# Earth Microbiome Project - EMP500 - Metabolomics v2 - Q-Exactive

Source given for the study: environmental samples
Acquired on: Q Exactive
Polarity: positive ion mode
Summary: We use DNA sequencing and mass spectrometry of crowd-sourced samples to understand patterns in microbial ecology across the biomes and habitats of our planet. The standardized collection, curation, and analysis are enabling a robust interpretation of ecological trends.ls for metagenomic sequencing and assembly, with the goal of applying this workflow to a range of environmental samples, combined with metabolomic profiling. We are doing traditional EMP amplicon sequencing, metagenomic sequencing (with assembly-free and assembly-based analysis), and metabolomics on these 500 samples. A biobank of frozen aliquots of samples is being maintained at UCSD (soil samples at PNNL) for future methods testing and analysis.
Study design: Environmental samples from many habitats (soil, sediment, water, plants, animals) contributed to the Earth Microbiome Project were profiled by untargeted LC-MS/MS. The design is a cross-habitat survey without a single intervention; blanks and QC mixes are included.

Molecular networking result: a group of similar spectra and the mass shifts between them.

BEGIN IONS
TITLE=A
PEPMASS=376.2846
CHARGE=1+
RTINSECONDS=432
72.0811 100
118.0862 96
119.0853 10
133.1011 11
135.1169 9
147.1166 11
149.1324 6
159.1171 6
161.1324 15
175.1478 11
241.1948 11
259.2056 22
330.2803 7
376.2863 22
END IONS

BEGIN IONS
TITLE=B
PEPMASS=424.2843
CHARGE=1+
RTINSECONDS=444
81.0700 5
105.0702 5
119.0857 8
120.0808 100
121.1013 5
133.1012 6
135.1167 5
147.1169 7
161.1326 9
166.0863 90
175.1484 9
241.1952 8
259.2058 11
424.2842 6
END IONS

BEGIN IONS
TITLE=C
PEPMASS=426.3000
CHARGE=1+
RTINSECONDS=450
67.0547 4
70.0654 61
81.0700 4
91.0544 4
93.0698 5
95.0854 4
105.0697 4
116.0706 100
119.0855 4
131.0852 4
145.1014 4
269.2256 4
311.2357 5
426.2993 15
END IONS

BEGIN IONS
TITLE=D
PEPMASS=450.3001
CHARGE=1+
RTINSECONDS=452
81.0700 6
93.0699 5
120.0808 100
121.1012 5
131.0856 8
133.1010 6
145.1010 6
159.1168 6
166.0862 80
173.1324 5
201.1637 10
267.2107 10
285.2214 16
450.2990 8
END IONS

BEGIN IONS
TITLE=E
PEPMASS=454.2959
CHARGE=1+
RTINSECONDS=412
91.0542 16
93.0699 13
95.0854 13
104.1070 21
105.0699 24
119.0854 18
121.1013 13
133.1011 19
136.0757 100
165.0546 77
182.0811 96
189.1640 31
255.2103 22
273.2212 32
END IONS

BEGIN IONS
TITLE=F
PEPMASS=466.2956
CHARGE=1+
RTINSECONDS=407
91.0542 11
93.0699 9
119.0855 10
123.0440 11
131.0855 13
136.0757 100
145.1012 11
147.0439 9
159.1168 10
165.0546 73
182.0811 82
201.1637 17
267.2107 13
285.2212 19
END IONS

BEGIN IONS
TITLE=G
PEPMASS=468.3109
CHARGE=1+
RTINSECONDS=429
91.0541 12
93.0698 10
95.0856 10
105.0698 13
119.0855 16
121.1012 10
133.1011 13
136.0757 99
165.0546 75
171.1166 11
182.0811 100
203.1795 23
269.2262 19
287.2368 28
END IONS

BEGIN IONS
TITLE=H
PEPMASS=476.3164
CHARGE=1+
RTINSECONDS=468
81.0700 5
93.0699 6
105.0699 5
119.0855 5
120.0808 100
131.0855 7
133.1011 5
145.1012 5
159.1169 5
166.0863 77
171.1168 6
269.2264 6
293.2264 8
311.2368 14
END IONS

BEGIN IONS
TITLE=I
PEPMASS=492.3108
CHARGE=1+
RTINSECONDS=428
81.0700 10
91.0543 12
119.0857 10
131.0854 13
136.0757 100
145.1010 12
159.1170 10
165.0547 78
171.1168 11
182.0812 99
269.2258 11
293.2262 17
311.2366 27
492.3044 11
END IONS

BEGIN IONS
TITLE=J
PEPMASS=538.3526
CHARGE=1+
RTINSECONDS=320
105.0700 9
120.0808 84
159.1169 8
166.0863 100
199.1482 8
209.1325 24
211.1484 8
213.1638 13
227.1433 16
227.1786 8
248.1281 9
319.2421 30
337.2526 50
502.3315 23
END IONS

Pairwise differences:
I = F +C2H2 (26.0152)
F = D +O (15.9955)
G = F +H2 (2.0153)
F = E +C (11.9997)
I = H +O (15.9944)
D = B +C2H2 (26.0158)
H = C +C4H2 (50.0165)
J = H +C2H6O2 (62.0362)
B = A +C4 (47.9997)

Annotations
F: Lipid FA 20:5 amide of tyrosine (C29H39NO4, [M+H]+), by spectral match. (N-acyl amide)
I: Lipid FA 22:6 amide of tyrosine (C31H41NO4, [M+H]+), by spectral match. Belongs to N-acyl amide.
D: Fragment formulas: 166.0862 C9H12NO2+, 120.0808 C8H10N+. FA 20:5 amide of phenylalanine, C29H39NO3, [M+H]+ (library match). Class: N-acyl amide.
G: Lipid FA 20:4 amide of tyrosine (C29H41NO4, [M+H]+), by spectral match. Compound class: N-acyl amide.
E: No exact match. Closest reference: FA 22:4 amide of tyrosine ([M+H]+ 496.3421), shifted by -42.0470 (-C3H6). So [M+H]+ of C28H39NO4. Probably C3H6 fewer (shorter chain); the site is not known. The scaffold is a hypothesis.
H: Lipid FA 22:6 amide of phenylalanine (C31H41NO3, [M+H]+), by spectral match. Class: N-acyl amide.
B: C27H38NO3+; most likely C27H37NO3 as [M+H]+. No structure assigned. Likely class: Carboxylic acids and derivatives.
C: C27H40NO3+; most likely C27H39NO3 as [M+H]+. No structure assigned. Likely class: Carboxylic acids and derivatives.
J: The ion is C33H48NO5+. Likely class: Steroids and steroid derivatives. (p = 1.00)
A: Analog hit: FA 18:4 amide of leucine | [M+H]+ | delta -14.0157 | -CH2. Ion C23H38NO3+, neutral C23H37NO3. Probably one CH2 fewer (demethylated form or lower homolog); the site is not known. Treat the relationship as a lead only.
